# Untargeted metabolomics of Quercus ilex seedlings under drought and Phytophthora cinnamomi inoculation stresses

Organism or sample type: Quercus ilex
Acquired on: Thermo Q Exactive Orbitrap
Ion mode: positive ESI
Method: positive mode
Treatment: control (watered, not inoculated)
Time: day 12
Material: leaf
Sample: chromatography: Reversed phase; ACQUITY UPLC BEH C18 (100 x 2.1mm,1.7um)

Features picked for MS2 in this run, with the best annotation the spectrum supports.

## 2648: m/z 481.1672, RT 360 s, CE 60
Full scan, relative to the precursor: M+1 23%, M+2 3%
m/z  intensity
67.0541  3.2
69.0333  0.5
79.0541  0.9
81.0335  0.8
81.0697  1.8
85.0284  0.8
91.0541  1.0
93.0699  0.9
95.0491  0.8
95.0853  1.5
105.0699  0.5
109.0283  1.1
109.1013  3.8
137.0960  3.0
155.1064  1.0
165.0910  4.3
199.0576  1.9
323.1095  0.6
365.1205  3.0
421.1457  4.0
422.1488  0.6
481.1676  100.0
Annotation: C21H30NaO11+; most likely C21H30O11 as [M+Na]+. No structure assigned.
Chance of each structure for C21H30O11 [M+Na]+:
  14% COC(=O)CC(C)(O)CC(=O)OCC1OC(OCCc2ccc(O)cc2)C(O)C(O)C1O (in silico)
  4% CC(=O)OCC(OC(C)=O)C1OC(OC(C)=O)C(OC(C)=O)C2OC3(CCCCC3)OC12
  4% COC1CC(=O)OC(C=CC(CC(OC(C)=O)C(C)OC(C)=O)OC(C)=O)C1OC(C)=O
  78% other
Peak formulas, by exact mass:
  67.0541: C5H7+
  69.0333: C4H5O+
  79.0541: C6H7+
  81.0335: C5H5O+
  81.0697: C6H9+
  85.0284: C4H5O2+
  91.0541: C7H7+
  93.0699: C7H9+
  95.0491: C6H7O+
  95.0853: C7H11+
  105.0699: C8H9+
  109.0283: C6H5O2+
  109.1013: C8H13+
  137.0960: C9H13O+
  155.1064: C9H15O2+
  165.0910: C10H13O2+
  199.0576: C7H12NaO5+
  323.1095: C14H20NaO7+
  365.1205: C16H22NaO8+
  421.1457: C19H26NaO9+ loss of C2H4O2
  481.1676: C21H30NaO11+ precursor

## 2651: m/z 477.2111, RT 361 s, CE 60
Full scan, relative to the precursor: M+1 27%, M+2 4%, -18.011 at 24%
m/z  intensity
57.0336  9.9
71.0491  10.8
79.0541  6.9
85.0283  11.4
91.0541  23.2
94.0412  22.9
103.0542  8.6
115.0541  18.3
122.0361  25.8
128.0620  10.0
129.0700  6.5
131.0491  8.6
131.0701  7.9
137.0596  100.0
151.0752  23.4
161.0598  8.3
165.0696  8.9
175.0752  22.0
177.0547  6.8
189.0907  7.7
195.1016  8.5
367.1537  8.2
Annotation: C25H33O9+; most likely C25H32O9 as [M+H]+. No structure assigned.
Peak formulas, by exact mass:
  57.0336: C3H5O+
  71.0491: C4H7O+
  79.0541: C6H7+
  85.0283: C4H5O2+
  91.0541: C7H7+
  94.0412: C6H6O+•
  103.0542: C8H7+
  115.0541: C9H7+
  122.0361: C7H6O2+•
  129.0700: C10H9+
  131.0491: C9H7O+
  131.0701: C6H11O3+
  137.0596: C8H9O2+
  151.0752: C9H11O2+
  161.0598: C10H9O2+
  165.0696: C13H9+
  175.0752: C11H11O2+
  177.0547: C10H9O3+
  189.0907: C12H13O2+
  195.1016: C11H15O3+
  367.1537: C22H23O5+

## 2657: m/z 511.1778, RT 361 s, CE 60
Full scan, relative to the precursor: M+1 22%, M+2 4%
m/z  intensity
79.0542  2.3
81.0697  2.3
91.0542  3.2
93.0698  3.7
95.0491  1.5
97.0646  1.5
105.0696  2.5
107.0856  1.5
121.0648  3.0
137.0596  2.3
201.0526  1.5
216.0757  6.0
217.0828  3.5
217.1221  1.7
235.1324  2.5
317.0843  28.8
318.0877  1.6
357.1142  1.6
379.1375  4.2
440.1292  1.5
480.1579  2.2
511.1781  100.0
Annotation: C22H32NaO12+; most likely C22H32O12 as [M+Na]+. No structure assigned.
Chance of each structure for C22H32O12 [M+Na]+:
  15% C=CCc1cc(OC)c(OC2OC(COC3OCC(O)(CO)C3O)C(O)C(O)C2O)c(OC)c1 (in silico)
  8% CC=Cc1cc(OC)c(OC2OC(COC3OCC(O)C(O)C3O)C(O)C(O)C2O)c(OC)c1
  77% other
Peak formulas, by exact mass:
  79.0542: C6H7+
  81.0697: C6H9+
  91.0542: C7H7+
  93.0698: C7H9+
  95.0491: C6H7O+
  97.0646: C6H9O+
  105.0696: C8H9+
  107.0856: C8H11+
  121.0648: C8H9O+
  137.0596: C8H9O2+
  201.0526: C10H10NaO3+
  216.0757: C11H13NaO3+•
  217.0828: C11H14NaO3+
  217.1221: C14H17O2+
  235.1324: C14H19O3+
  317.0843: C11H18NaO9+
  379.1375: C19H23O8+
  511.1781: C22H32NaO12+ precursor

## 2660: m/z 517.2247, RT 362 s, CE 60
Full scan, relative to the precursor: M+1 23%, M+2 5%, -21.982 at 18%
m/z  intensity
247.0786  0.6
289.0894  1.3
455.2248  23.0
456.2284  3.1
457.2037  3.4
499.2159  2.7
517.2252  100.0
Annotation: C22H38NaO12+; most likely C22H38O12 as [M+Na]+. No structure assigned.
Peak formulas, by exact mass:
  289.0894: C10H18NaO8+
  455.2248: C21H36NaO9+ loss of CH2O3
  457.2037: C20H34NaO10+ loss of C2H4O2
  499.2159: C22H36NaO11+ loss of H2O
  517.2252: C22H38NaO12+ precursor

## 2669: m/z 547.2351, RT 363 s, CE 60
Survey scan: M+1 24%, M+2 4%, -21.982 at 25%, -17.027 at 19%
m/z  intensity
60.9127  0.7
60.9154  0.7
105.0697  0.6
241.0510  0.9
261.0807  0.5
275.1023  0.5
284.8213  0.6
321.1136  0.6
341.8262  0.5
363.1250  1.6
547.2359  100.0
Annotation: Unassigned.

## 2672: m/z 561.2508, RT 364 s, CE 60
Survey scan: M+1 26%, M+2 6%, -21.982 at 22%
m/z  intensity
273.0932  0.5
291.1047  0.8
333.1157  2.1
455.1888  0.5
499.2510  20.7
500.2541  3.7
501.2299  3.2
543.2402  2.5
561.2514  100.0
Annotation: C24H42NaO13+; most likely C24H42O13 as [M+Na]+. No structure assigned.
Peak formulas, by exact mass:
  333.1157: C12H22NaO9+
  499.2510: C23H40NaO10+ loss of CH2O3
  501.2299: C22H38NaO11+ loss of C2H4O2
  543.2402: C24H40NaO12+ loss of H2O
  561.2514: C24H42NaO13+ precursor

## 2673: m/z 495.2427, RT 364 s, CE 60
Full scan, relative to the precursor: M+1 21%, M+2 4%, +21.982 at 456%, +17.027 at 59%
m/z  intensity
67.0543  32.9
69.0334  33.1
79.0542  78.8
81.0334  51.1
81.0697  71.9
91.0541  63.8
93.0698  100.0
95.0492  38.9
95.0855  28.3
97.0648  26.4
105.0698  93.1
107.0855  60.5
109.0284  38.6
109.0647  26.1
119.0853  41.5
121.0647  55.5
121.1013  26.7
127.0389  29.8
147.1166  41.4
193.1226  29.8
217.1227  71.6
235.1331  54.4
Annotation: C22H39O12+; most likely C22H38O12 as [M+H]+. No structure assigned. This ion alone may not settle the call.
Peak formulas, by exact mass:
  67.0543: C5H7+
  69.0334: C4H5O+
  79.0542: C6H7+
  81.0334: C5H5O+
  81.0697: C6H9+
  91.0541: C7H7+
  93.0698: C7H9+
  95.0492: C6H7O+
  95.0855: C7H11+
  97.0648: C6H9O+
  105.0698: C8H9+
  107.0855: C8H11+
  109.0284: C6H5O2+
  109.0647: C7H9O+
  119.0853: C9H11+
  121.0647: C8H9O+
  121.1013: C9H13+
  127.0389: C6H7O3+
  147.1166: C11H15+
  193.1226: C12H17O2+
  217.1227: C14H17O2+
  235.1331: C14H19O3+

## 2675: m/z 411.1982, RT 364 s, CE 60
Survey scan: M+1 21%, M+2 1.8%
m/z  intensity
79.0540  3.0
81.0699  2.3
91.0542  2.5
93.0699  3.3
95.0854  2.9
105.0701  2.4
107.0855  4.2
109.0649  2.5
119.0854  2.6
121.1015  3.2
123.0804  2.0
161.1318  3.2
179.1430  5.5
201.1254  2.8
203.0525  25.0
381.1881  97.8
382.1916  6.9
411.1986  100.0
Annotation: C19H32NaO8+; most likely C19H32O8 as [M+Na]+. No structure assigned.
Peak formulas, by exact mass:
  107.0855: C8H11+
  179.1430: C12H19O+
  203.0525: C6H12NaO6+
  381.1881: C18H30NaO7+ loss of CH2O
  411.1986: C19H32NaO8+ precursor

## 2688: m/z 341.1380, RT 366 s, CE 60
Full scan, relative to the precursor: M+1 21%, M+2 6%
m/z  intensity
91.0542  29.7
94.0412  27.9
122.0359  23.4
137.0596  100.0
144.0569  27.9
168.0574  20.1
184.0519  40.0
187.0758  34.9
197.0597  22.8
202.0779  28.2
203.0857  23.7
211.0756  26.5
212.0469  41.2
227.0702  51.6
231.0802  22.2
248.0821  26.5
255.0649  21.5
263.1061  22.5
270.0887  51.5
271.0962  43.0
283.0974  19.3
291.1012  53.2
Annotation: The ion is C20H21O5+.
Peak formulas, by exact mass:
  91.0542: C7H7+
  94.0412: C6H6O+•
  122.0359: C7H6O2+•
  137.0596: C8H9O2+
  144.0569: C10H8O+•
  168.0574: C12H8O+•
  184.0519: C12H8O2+•
  187.0758: C12H11O2+
  197.0597: C13H9O2+
  202.0779: C16H10+•
  203.0857: C16H11+
  211.0756: C14H11O2+
  212.0469: C13H8O3+•
  227.0702: C14H11O3+
  231.0802: C17H11O+
  248.0821: C17H12O2+•
  255.0649: C15H11O4+ loss of C5H10O
  263.1061: C18H15O2+ loss of C2H6O3
  270.0887: C16H14O4+•
  271.0962: C16H15O4+ loss of C4H6O
  291.1012: C19H15O3+ loss of CH6O2

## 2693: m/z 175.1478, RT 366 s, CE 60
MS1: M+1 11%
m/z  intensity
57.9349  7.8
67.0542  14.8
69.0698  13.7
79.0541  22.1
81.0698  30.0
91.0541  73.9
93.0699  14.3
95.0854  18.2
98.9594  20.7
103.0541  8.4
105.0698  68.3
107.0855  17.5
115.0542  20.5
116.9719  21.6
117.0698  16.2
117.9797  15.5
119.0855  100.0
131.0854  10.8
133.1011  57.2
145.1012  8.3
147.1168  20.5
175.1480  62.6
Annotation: The ion is C13H19+. May be an in-source fragment.
Peak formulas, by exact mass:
  67.0542: C5H7+
  69.0698: C5H9+
  79.0541: C6H7+ loss of C7H12
  81.0698: C6H9+ loss of C7H10
  91.0541: C7H7+ loss of C6H12
  93.0699: C7H9+ loss of C6H10
  95.0854: C7H11+ loss of C6H8
  103.0541: C8H7+ loss of C5H12
  105.0698: C8H9+ loss of C5H10
  107.0855: C8H11+ loss of C5H8
  117.0698: C9H9+ loss of C4H10
  119.0855: C9H11+ loss of C4H8
  131.0854: C10H11+ loss of C3H8
  133.1011: C10H13+ loss of C3H6
  145.1012: C11H13+ loss of C2H6
  147.1168: C11H15+ loss of C2H4
  175.1480: C13H19+ precursor

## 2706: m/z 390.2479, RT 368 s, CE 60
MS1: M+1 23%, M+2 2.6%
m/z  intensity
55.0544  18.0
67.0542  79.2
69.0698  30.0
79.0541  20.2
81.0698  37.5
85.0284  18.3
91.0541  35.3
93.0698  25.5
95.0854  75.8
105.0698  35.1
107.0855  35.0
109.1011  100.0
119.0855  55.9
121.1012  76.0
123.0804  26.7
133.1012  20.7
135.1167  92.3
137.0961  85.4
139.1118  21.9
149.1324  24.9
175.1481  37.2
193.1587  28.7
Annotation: C19H36NO7+; most likely C19H32O7 as [M+NH4]+. No structure assigned. Class: Fatty Acyls.
Peak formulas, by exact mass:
  55.0544: C4H7+
  67.0542: C5H7+
  69.0698: C5H9+
  79.0541: C6H7+
  81.0698: C6H9+
  85.0284: C4H5O2+
  91.0541: C7H7+
  93.0698: C7H9+
  95.0854: C7H11+
  105.0698: C8H9+
  107.0855: C8H11+
  109.1011: C8H13+
  119.0855: C9H11+
  121.1012: C9H13+
  123.0804: C8H11O+
  133.1012: C10H13+
  135.1167: C10H15+
  137.0961: C9H13O+
  139.1118: C9H15O+
  149.1324: C11H17+
  175.1481: C13H19+
  193.1587: C13H21O+

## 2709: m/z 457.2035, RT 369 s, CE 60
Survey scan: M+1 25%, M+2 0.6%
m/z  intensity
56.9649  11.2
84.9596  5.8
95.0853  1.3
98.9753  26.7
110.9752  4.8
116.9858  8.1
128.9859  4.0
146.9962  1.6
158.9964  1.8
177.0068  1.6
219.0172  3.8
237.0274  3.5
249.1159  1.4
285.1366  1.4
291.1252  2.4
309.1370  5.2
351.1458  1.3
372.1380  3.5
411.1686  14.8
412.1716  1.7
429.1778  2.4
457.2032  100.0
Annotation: No annotation.

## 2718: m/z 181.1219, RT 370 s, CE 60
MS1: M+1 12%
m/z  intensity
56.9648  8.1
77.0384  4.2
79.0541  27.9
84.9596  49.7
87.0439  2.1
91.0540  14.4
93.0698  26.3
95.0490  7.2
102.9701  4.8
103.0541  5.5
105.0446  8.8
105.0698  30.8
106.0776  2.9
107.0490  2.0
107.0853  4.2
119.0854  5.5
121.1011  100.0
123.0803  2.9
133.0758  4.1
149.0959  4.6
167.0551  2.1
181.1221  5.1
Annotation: The ion is C11H17O2+.
Peak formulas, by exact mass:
  77.0384: C6H5+
  79.0541: C6H7+
  91.0540: C7H7+ loss of C4H10O2
  93.0698: C7H9+ loss of C4H8O2
  95.0490: C6H7O+ loss of C5H10O
  103.0541: C8H7+ loss of C3H10O2
  105.0698: C8H9+ loss of C3H8O2
  107.0853: C8H11+ loss of C3H6O2
  119.0854: C9H11+ loss of C2H6O2
  121.1011: C9H13+ loss of C2H4O2
  149.0959: C10H13O+ loss of CH4O
  181.1221: C11H17O2+ precursor

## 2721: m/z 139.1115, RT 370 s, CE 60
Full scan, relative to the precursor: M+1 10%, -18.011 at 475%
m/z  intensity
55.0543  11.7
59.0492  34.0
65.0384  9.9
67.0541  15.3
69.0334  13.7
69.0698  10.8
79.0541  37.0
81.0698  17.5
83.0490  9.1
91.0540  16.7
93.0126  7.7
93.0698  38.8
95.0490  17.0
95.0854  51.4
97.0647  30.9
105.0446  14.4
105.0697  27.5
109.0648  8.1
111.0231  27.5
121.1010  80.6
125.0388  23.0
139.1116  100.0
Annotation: The ion is C9H15O+.
Peak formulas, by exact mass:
  55.0543: C4H7+ loss of C5H8O
  59.0492: C3H7O+ loss of C6H8
  65.0384: C5H5+ loss of C4H10O
  67.0541: C5H7+ loss of C4H8O
  69.0334: C4H5O+ loss of C5H10
  69.0698: C5H9+ loss of C4H6O
  79.0541: C6H7+ loss of C3H8O
  81.0698: C6H9+ loss of C3H6O
  83.0490: C5H7O+ loss of C4H8
  91.0540: C7H7+ loss of C2H8O
  93.0698: C7H9+ loss of C2H6O
  95.0490: C6H7O+ loss of C3H8
  95.0854: C7H11+ loss of C2H4O
  97.0647: C6H9O+ loss of C3H6
  105.0697: C8H9+ loss of CH6O
  109.0648: C7H9O+ loss of C2H6
  121.1010: C9H13+ loss of H2O
  139.1116: C9H15O+ precursor

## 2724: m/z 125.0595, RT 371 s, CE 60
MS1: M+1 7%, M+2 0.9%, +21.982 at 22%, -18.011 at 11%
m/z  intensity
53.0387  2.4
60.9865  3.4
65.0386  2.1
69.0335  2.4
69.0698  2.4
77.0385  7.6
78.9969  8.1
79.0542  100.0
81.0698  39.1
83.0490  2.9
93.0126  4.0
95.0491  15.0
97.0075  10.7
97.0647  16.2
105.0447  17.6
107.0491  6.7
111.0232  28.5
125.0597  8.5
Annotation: The ion is C7H9O2+.
Peak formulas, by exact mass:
  77.0385: C6H5+ loss of CH4O2
  79.0542: C6H7+ loss of CH2O2
  81.0698: C6H9+ loss of CO2
  95.0491: C6H7O+ loss of CH2O
  97.0647: C6H9O+ loss of CO
  107.0491: C7H7O+ loss of H2O
  125.0597: C7H9O2+ precursor

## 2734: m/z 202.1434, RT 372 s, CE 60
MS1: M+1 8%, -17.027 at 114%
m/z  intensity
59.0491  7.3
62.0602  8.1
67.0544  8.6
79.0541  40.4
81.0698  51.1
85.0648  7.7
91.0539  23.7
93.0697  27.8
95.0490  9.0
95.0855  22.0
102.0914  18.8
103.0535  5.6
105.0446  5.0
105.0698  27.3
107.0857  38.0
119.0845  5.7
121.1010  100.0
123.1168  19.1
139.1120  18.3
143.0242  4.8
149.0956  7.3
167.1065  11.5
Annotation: The ion is C10H20NO3+.
Peak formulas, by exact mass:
  59.0491: C3H7O+
  67.0544: C5H7+
  79.0541: C6H7+
  81.0698: C6H9+
  85.0648: C5H9O+
  91.0539: C7H7+
  93.0697: C7H9+
  95.0490: C6H7O+
  95.0855: C7H11+
  103.0535: C8H7+ loss of C2H13NO3
  105.0698: C8H9+ loss of C2H11NO3
  107.0857: C8H11+ loss of C2H9NO3
  119.0845: C9H11+ loss of CH9NO3
  121.1010: C9H13+ loss of CH7NO3
  123.1168: C9H15+ loss of CH5NO3
  139.1120: C9H15O+ loss of CH5NO2
  149.0956: C10H13O+ loss of 2 H2O + NH3
  167.1065: C10H15O2+ loss of H2O + NH3

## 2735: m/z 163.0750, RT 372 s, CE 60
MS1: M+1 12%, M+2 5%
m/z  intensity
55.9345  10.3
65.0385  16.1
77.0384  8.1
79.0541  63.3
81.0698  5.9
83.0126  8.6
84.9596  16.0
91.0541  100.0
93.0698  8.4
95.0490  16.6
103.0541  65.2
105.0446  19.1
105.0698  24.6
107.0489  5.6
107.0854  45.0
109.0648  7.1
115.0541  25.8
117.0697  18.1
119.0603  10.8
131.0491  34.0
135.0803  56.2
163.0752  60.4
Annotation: The ion is C10H11O2+.
Peak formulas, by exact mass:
  65.0385: C5H5+ loss of C5H6O2
  77.0384: C6H5+ loss of C4H6O2
  79.0541: C6H7+ loss of C4H4O2
  81.0698: C6H9+ loss of C4H2O2
  83.0126: C4H3O2+ loss of C6H8
  91.0541: C7H7+ loss of C3H4O2
  93.0698: C7H9+ loss of C3H2O2
  95.0490: C6H7O+ loss of C4H4O
  103.0541: C8H7+ loss of C2H4O2
  105.0698: C8H9+ loss of C2H2O2
  107.0854: C8H11+ loss of C2O2
  109.0648: C7H9O+ loss of C3H2O
  115.0541: C9H7+ loss of CH4O2
  117.0697: C9H9+ loss of CH2O2
  131.0491: C9H7O+ loss of CH4O
  135.0803: C9H11O+ loss of CO
  163.0752: C10H11O2+ precursor

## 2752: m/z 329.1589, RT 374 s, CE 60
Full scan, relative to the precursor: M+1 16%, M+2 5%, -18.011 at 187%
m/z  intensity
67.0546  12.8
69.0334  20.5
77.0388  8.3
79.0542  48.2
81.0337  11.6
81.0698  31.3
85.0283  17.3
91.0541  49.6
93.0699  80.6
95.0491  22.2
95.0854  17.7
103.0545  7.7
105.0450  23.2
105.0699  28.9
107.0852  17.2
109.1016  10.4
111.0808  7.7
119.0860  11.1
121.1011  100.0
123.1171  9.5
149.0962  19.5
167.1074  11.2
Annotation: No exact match. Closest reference: [(2S,3R,4S,5S,6R)-3,4,5-trihydroxy-6-(hydroxymethyl)oxan-2-yl] (2E,6E)-8-hydroxy-2,6-dimethylocta-2,6-dienoate, CC(=CCO)CCC=C(C)C(=O)OC1OC(CO)C(O)C(O)C1O ([M+H]+ 347.1700), shifted by -18.0106 (-H2O). That gives C16H25O7+. The formula is firmer than the structure.
Peak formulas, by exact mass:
  77.0388: C6H5+
  79.0542: C6H7+
  81.0337: C5H5O+
  81.0698: C6H9+
  85.0283: C4H5O2+
  91.0541: C7H7+
  93.0699: C7H9+
  95.0491: C6H7O+
  95.0854: C7H11+
  105.0699: C8H9+
  107.0852: C8H11+
  109.1016: C8H13+
  111.0808: C7H11O+
  119.0860: C9H11+
  121.1011: C9H13+
  149.0962: C10H13O+
  167.1074: C10H15O2+

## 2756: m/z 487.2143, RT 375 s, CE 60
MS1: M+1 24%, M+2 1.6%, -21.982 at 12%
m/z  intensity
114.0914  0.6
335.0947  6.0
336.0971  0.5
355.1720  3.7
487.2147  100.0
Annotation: C21H36NaO11+; most likely C21H36O11 as [M+Na]+. No structure assigned.
Peak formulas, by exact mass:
  335.0947: C11H20NaO10+
  355.1720: C16H28NaO7+
  487.2147: C21H36NaO11+ precursor

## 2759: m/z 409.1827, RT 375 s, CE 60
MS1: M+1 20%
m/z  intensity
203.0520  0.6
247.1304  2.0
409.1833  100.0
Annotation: The ion is C19H30NaO8+.
Chance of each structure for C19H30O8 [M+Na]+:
  7% CC(=O)C=C(O)C1=C(C)CC(OC2OC(CO)C(O)C(O)C2O)CC1(C)C
  4% CC1=C(O)C(=O)CC(C)(C)C1C=CC(C)OC1OC(CO)C(O)C(O)C1O
  89% other
Peak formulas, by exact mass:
  203.0520: C6H12NaO6+
  247.1304: C13H20NaO3+
  409.1833: C19H30NaO8+ precursor

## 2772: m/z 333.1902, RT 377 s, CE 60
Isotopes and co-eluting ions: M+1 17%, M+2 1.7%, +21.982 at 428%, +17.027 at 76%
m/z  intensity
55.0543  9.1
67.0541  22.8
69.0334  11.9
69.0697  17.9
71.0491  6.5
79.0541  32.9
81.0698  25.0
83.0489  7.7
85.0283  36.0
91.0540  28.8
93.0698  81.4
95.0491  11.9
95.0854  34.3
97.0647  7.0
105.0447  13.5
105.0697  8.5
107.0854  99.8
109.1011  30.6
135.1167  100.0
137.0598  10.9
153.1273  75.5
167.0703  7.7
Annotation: C16H29O7+; most likely C16H28O7 as [M+H]+. No structure assigned. Class: Prenol lipids.
Peak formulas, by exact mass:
  55.0543: C4H7+
  67.0541: C5H7+
  69.0334: C4H5O+
  69.0697: C5H9+
  71.0491: C4H7O+
  79.0541: C6H7+
  81.0698: C6H9+
  83.0489: C5H7O+
  85.0283: C4H5O2+
  91.0540: C7H7+
  93.0698: C7H9+
  95.0491: C6H7O+
  95.0854: C7H11+
  97.0647: C6H9O+
  105.0697: C8H9+
  107.0854: C8H11+
  109.1011: C8H13+
  135.1167: C10H15+
  137.0598: C8H9O2+
  153.1273: C10H17O+
  167.0703: C9H11O3+

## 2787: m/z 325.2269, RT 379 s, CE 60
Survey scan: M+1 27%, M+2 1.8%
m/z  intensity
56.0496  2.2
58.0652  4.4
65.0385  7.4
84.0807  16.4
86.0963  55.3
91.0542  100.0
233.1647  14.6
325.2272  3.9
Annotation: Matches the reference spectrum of Denatonium. Formula C21H29N2O, ion [M]+, structure CC[N+](CC)(CC(=O)Nc1c(C)cccc1C)Cc1ccccc1. Belongs to Carboxylic acids and derivatives.
Peak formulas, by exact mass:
  56.0496: C3H6N+
  58.0652: C3H8N+
  65.0385: C5H5+
  84.0807: C5H10N+
  86.0963: C5H12N+
  91.0542: C7H7+ benzyl/tropylium
  233.1647: C14H21N2O+ loss of C7H8
  325.2272: C21H29N2O+ precursor

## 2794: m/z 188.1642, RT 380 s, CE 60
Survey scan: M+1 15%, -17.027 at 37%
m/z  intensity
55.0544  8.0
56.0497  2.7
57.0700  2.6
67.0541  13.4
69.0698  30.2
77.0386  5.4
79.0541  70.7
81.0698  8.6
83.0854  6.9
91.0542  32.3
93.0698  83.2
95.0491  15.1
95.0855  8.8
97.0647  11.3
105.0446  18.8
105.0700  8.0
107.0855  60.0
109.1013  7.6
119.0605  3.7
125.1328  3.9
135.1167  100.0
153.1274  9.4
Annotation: C10H22NO2+; most likely C10H18O2 as [M+NH4]+. No structure assigned.
Chance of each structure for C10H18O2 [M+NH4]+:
  11% 2-exo-hydroxy-1,8-cineole, CC1(C)OC2(C)CCC1CC2O
  11% Sobrerol, CC1=CCC(C(C)(C)O)CC1O
  78% other
Peak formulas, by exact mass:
  55.0544: C4H7+
  67.0541: C5H7+
  69.0698: C5H9+
  77.0386: C6H5+
  79.0541: C6H7+
  81.0698: C6H9+
  83.0854: C6H11+
  91.0542: C7H7+ loss of C3H15NO2
  93.0698: C7H9+ loss of C3H13NO2
  95.0491: C6H7O+ loss of C4H15NO
  95.0855: C7H11+ loss of C3H11NO2
  97.0647: C6H9O+ loss of C4H13NO
  107.0855: C8H11+ loss of C2H11NO2
  109.1013: C8H13+ loss of C2H9NO2
  135.1167: C10H15+ loss of 2 H2O + NH3
  153.1274: C10H17O+ loss of H2O + NH3

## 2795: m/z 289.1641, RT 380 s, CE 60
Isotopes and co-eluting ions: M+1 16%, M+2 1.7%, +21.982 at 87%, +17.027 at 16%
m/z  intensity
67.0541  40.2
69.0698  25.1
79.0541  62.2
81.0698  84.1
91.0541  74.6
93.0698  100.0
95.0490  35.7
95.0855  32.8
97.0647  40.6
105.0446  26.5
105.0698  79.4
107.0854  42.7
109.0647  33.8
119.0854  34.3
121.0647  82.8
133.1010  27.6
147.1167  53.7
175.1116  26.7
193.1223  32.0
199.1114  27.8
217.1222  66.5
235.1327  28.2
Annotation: C14H25O6+; most likely C14H24O6 as [M+H]+. No structure assigned.
Chance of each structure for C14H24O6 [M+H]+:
  30% 3,10-dihydroxy-4,9-dimethyldodec-6-enedioic acid, CC(CC=CCC(C)C(O)CC(=O)O)C(O)CC(=O)O
  70% other
Peak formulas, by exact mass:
  67.0541: C5H7+
  69.0698: C5H9+
  79.0541: C6H7+
  81.0698: C6H9+
  91.0541: C7H7+
  93.0698: C7H9+
  95.0490: C6H7O+
  95.0855: C7H11+
  97.0647: C6H9O+
  105.0698: C8H9+
  107.0854: C8H11+
  109.0647: C7H9O+
  119.0854: C9H11+
  121.0647: C8H9O+
  133.1010: C10H13+
  147.1167: C11H15+
  175.1116: C12H15O+
  193.1223: C12H17O2+ loss of C2H8O4
  199.1114: C14H15O+ loss of H10O5
  217.1222: C14H17O2+ loss of H8O4
  235.1327: C14H19O3+ loss of 3 H2O

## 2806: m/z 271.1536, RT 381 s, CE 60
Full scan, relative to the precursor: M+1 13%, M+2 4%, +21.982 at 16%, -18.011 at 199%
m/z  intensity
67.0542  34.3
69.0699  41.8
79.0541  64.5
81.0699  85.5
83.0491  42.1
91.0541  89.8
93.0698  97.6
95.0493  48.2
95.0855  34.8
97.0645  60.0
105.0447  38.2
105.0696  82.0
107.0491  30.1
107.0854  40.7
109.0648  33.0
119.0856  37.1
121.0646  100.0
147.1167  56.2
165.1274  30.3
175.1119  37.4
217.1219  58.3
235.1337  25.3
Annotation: C14H23O5+; most likely C14H22O5 as [M+H]+. No structure assigned.
Peak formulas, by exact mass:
  67.0542: C5H7+
  69.0699: C5H9+
  79.0541: C6H7+
  81.0699: C6H9+
  83.0491: C5H7O+
  91.0541: C7H7+
  93.0698: C7H9+
  95.0493: C6H7O+
  95.0855: C7H11+
  97.0645: C6H9O+
  105.0696: C8H9+
  107.0491: C7H7O+
  107.0854: C8H11+
  109.0648: C7H9O+
  119.0856: C9H11+
  121.0646: C8H9O+
  147.1167: C11H15+
  165.1274: C11H17O+
  175.1119: C12H15O+ loss of C2H8O4
  217.1219: C14H17O2+ loss of 3 H2O
